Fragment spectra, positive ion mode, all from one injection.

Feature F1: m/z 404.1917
283.0811:41 265.0706:21 207.1379:7[C13H19O2+] 189.1275:31[C13H17O+] 150.1369:4 143.8553:4 139.0387:31[C7H7O3+] 130.1378:4 127.0392:5[C6H7O3+] 122.0320:17 121.0286:100[C7H5O2+] 56.9419:3
Result: C18H30NO9+; most likely C18H26O9 as [M+NH4]+. No structure assigned. Likely class: Fatty Acyls. Retention time: 4.1 min.

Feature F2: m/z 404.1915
306.1031:5 283.0815:42 265.0701:31 220.0979:4[C12H14NO3+] 189.1272:6[C13H17O+] 146.0809:5 139.0394:24[C7H7O3+] 127.0392:5[C6H7O3+] 122.0321:6 121.0286:100[C7H5O2+] 109.0285:6[C6H5O2+] 89.8625:3 56.0501:4
Result: C18H30NO9+; most likely C18H26O9 as [M+NH4]+. No structure assigned. Likely class: Fatty Acyls. Retention time: 4.1 min.

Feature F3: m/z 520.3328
503.3055:10[C22H47O12+ (NH3 lost)] 221.1385:4[C10H21O5+ (piece *CCOCCOCCOCCOCCO)] 177.1120:22[C8H17O4+ (piece *CCOCCOCCOCCO)] 175.0963:3[C8H15O4+] 133.0859:76[C6H13O3+ (piece *CCOCCOCCO)] 131.0703:4[C6H11O3+] 107.0707:3 89.0602:100[C4H9O2+ (piece *CCOCCO)] 87.0445:8[C4H7O2+]
Result: C22H46O12, seen as [M+NH4]+. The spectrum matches undecaethylene glycol, OCCOCCOCCOCCOCCOCCOCCOCCOCCOCCOCCO (MSI level 2). (Organic oxygen compounds / Organooxygen compounds). Retention time: 4.2 min.

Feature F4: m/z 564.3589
547.3314:6[C24H51O13+ (NH3 lost)] 221.1384:4[C10H21O5+ (piece *CCOCCOCCOCCOCCO)] 177.1120:22[C8H17O4+ (piece *CCOCCOCCOCCO)] 175.0963:3[C8H15O4+] 133.0859:76[C6H13O3+ (piece *CCOCCOCCO)] 131.0701:3[C6H11O3+] 107.0704:3 89.0601:100[C4H9O2+ (piece *CCOCCO)] 87.0445:10[C4H7O2+]
Result: [M+NH4]+ of dodecaethylene glycol (C24H50O13); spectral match. OCCOCCOCCOCCOCCOCCOCCOCCOCCOCCOCCOCCO. Class: Organic oxygen compounds / Organooxygen compounds. Retention time: 4.2 min.

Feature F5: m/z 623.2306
623.2302:100[precursor] 461.1756:1 443.1691:4[C22H28NaO8+] 413.1566:22[C21H26NaO7+] 411.1265:1[C17H24NaO10+] 235.0939:5[C11H16NaO4+] 234.0860:14[C11H15NaO4+•] 233.0781:2[C11H14NaO4+] 232.0710:3[C11H13NaO4+•] 231.0641:1 211.0958:1 203.0524:19[C6H12NaO6+] 201.0370:4[C6H10NaO6+] 193.0862:1 185.0424:1[C6H10NaO5+]
Result: C28H40NaO14+; most likely C28H40O14 as [M+Na]+. No structure assigned. Likely class: Lignan glycosides. Retention time: 4.3 min.
Possible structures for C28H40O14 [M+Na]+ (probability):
- 0.19 COc1cc(C(OC2OC(CO)C(O)C(O)C2O)C(CO)Oc2c(OC)cc(CCCO)cc2OC)cc(OC)c1O (in silico)
- 0.81 none of these

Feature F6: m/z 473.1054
473.1049:12[precursor] 323.0732:100[C13H16NaO8+] 173.0208:13[C8H6NaO3+] 145.0258:5[C7H6NaO2+]
Result: C21H22NaO11+; most likely C21H22O11 as [M+Na]+. No structure assigned. Retention time: 4.3 min.

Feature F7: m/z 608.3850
591.3586:4 221.1383:3[C10H21O5+] 177.1120:25[C8H17O4+] 175.0964:2 133.0859:88[C6H13O3+] 131.0703:5 117.0910:3[C6H13O2+] 107.0705:3 89.0601:100[C4H9O2+] 87.0445:12[C4H7O2+]
Result: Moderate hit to HO-PEG13-OH, OCCOCCOCCOCCOCCOCCOCCOCCOCCOCCOCCOCCOCCO; C26H54O14 as [M+NH4]+. The formula is firmer than the structure. Retention time: 4.3 min.

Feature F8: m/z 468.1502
283.0810:27[C13H15O7+] 265.0704:39[C13H13O6+] 151.0389:3 145.0495:4[C6H9O4+] 139.0388:32[C7H7O3+] 127.0391:6[C6H7O3+] 121.0285:100[C7H5O2+] 109.0286:4[C6H5O2+] 97.0288:5[C5H5O2+] 85.0289:2[C4H5O2+] 81.0342:2[C5H5O+]
Result: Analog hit: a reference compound | COc1cc(C(=O)O)ccc1OC1OC(COC(=O)c2ccc(O)c(O)c2)C(O)C(O)C1O | [M+NH4]+ | delta -15.9949 | -O. Ion C21H26NO11+, neutral C21H22O11. Likely change: one oxygen fewer (a deoxy form). Retention time: 4.3 min.

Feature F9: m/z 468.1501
283.1107:2 283.0811:28[C13H15O7+] 265.0705:31[C13H13O6+] 184.0735:4 166.0862:3 151.0394:2 145.0493:3[C6H9O4+] 139.0389:34[C7H7O3+] 127.0389:8[C6H7O3+] 121.0285:100[C7H5O2+] 109.0289:4[C6H5O2+] 104.1072:3 97.0286:6[C5H5O2+]
Result: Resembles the [M+NH4]+ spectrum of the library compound (COc1cc(C(=O)O)ccc1OC1OC(COC(=O)c2ccc(O)c(O)c2)C(O)C(O)C1O, m/z 484.1450); the precursor differs by -O. That gives C21H22O11 ([M+NH4]+). Probably one oxygen fewer (a deoxy form); the site is not known. Retention time: 4.4 min.

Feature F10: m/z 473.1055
473.1067:14[precursor] 411.1939:2 323.0733:100[C13H16NaO8+] 311.1804:3 311.1466:26 293.1337:2 249.1433:5 203.0511:6 173.0208:13[C8H6NaO3+] 145.0254:3
Result: C21H22NaO11+; most likely C21H22O11 as [M+Na]+. No structure assigned. This ion alone may not settle the call. Retention time: 4.4 min.

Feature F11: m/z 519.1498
519.1502:51[precursor] 501.1388:77[C25H25O11+ (H2O lost)] 483.1283:98[C25H23O10+ (2 H2O lost)] 465.1166:2 441.1196:6[C23H21O9+ (C2H6O3 lost)] 423.1074:32[C23H19O8+ (C2H8O4 lost)] 399.1078:4 395.1121:23[C22H19O7+] 387.1073:13[C20H19O8+] 381.0960:29 367.1185:12[C21H19O6+] 357.0965:100[C19H17O7+] 355.0813:5[C19H15O7+] 352.0963:3 339.0862:3 327.0855:11 208.1410:2 207.1376:2
Result: C25H27O12+; most likely C25H26O12 as [M+H]+. No structure assigned. Retention time: 4.4 min.

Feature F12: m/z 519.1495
519.1492:72[precursor] 501.1386:81[C25H25O11+ (H2O lost)] 483.1282:94[C25H23O10+ (2 H2O lost)] 441.1181:6[C23H21O9+ (C2H6O3 lost)] 423.1067:21[C23H19O8+ (C2H8O4 lost)] 399.1081:4 395.1122:20[C22H19O7+] 387.1068:27[C20H19O8+] 381.0963:18[C21H17O7+] 369.0974:3 367.1177:10[C21H19O6+] 357.0964:100[C19H17O7+] 355.0817:5[C19H15O7+] 341.0999:3 339.0858:2 327.0860:9[C18H15O6+] 313.0697:3
Result: Composition C25H27O12+; not identified further. Retention time: 4.5 min.

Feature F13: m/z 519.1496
519.1492:78[precursor] 501.1384:86[C25H25O11+ (H2O lost)] 483.1282:100[C25H23O10+ (2 H2O lost)] 441.1189:4[C23H21O9+ (C2H6O3 lost)] 423.1069:22[C23H19O8+ (C2H8O4 lost)] 399.1088:5[C21H19O8+] 395.1124:15[C22H19O7+] 387.1071:29[C20H19O8+] 381.0965:16[C21H17O7+] 369.0974:3 367.1169:10[C21H19O6+] 357.0963:96[C19H17O7+] 355.0810:6[C19H15O7+] 341.1006:2 339.0873:2 327.0869:7[C18H15O6+] 313.0715:3
Result: C25H27O12+; most likely C25H26O12 as [M+H]+. No structure assigned. Retention time: 4.5 min.

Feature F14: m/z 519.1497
519.1494:87[precursor] 501.1378:89 483.1284:100[C25H23O10+ (2 H2O lost)] 441.1160:5 423.1070:18[C23H19O8+ (C2H8O4 lost)] 395.1110:19 387.1067:30[C20H19O8+] 381.0952:13 367.1192:8[C21H19O6+] 357.0963:97[C19H17O7+] 355.0795:5 339.0869:6[C19H15O6+] 327.0871:10[C18H15O6+] 199.0948:4 137.0593:5[C8H9O2+] 125.1301:4 121.0289:4 86.0431:3
Result: C25H27O12+; most likely C25H26O12 as [M+H]+. No structure assigned. Retention time: 4.5 min.

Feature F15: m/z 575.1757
557.1623:6 459.1279:17[C23H23O10+] 413.1226:59[C22H21O8+] 395.1121:48[C22H19O7+] 367.1167:4 357.0945:5 355.0827:3 353.1011:16 351.0854:3 339.0862:13[C19H15O6+] 327.0866:7[C18H15O6+] 311.0913:4 297.0754:100[C17H13O5+] 285.0758:13[C16H13O5+] 145.0496:2 127.0388:5[C6H7O3+] 85.0289:12[C4H5O2+] 69.0342:3
Result: Composition C28H31O13+; not identified further. Likely class: Flavonoids. Retention time: 4.6 min.

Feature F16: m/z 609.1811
609.1796:7[precursor] 447.1280:100[C22H23O10+] 429.1176:19[C22H21O9+] 411.1072:25[C22H19O8+] 373.0914:3 367.0802:4 343.0804:10 315.1339:4
Result: C28H33O15+; most likely C28H32O15 as [M+H]+. No structure assigned. Likely class: Flavonoids. Retention time: 4.6 min.

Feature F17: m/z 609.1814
609.1805:8[precursor] 447.1282:100[C22H23O10+] 429.1176:19[C22H21O9+] 411.1073:31[C22H19O8+] 373.0924:3 367.0795:4 343.0808:12[C18H15O7+] 315.1333:4
Result: C28H33O15+; most likely C28H32O15 as [M+H]+. No structure assigned. Likely class: Flavonoids. Retention time: 4.6 min.

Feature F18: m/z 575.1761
557.1660:6[C28H29O12+ (H2O lost)] 459.1282:20[C23H23O10+] 447.1251:3 413.1230:58[C22H21O8+] 395.1124:38[C22H19O7+] 367.1169:6[C21H19O6+] 357.0957:4 353.1015:16[C20H17O6+] 351.0865:3 339.0853:13 327.0850:8 297.0754:100[C17H13O5+] 285.0758:13[C16H13O5+] 145.0505:3 127.0390:3 97.0291:3 85.0289:9[C4H5O2+] 69.0341:3
Result: Composition C28H31O13+; not identified further. Likely class: Flavonoids. Retention time: 4.6 min.

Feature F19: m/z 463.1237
463.1227:95[precursor] 445.1125:78[C22H21O10+ (H2O lost)] 427.1021:72[C22H19O9+ (2 H2O lost)] 409.0913:20[C22H17O8+ (3 H2O lost)] 397.0913:29[C21H17O8+ (CH6O3 lost)] 385.0917:4 381.0966:11[C21H17O7+ (CH6O4 lost)] 373.0916:15[C19H17O8+ (C3H6O3 lost)] 367.0808:23[C20H15O7+ (C2H8O4 lost)] 355.0810:3 353.1020:7[C20H17O6+] 343.0809:100[C18H15O7+] 341.0651:3 325.0702:8[C18H13O6+] 313.0703:29[C17H13O6+] 301.0703:5[C16H13O6+] 261.0386:2 217.0497:3
Result: Composition C22H23O11+; not identified further. Likely class: Flavonoids. Retention time: 4.6 min.

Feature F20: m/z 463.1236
463.1229:88[precursor] 445.1126:75[C22H21O10+ (H2O lost)] 427.1020:68[C22H19O9+ (2 H2O lost)] 409.0913:20[C22H17O8+ (3 H2O lost)] 397.0915:27[C21H17O8+ (CH6O3 lost)] 385.0919:3 381.0964:9[C21H17O7+ (CH6O4 lost)] 373.0916:15[C19H17O8+ (C3H6O3 lost)] 367.0810:22[C20H15O7+ (C2H8O4 lost)] 355.0811:3 353.1024:7[C20H17O6+] 343.0809:100[C18H15O7+] 341.0660:3 325.0703:8[C18H13O6+] 313.0702:27[C17H13O6+] 301.0707:3 261.0388:2
Result: Composition C22H23O11+; not identified further. Likely class: Flavonoids. Retention time: 4.6 min.

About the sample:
Source: Ochna multiflora
MS platform: Orbitrap Fusion
Study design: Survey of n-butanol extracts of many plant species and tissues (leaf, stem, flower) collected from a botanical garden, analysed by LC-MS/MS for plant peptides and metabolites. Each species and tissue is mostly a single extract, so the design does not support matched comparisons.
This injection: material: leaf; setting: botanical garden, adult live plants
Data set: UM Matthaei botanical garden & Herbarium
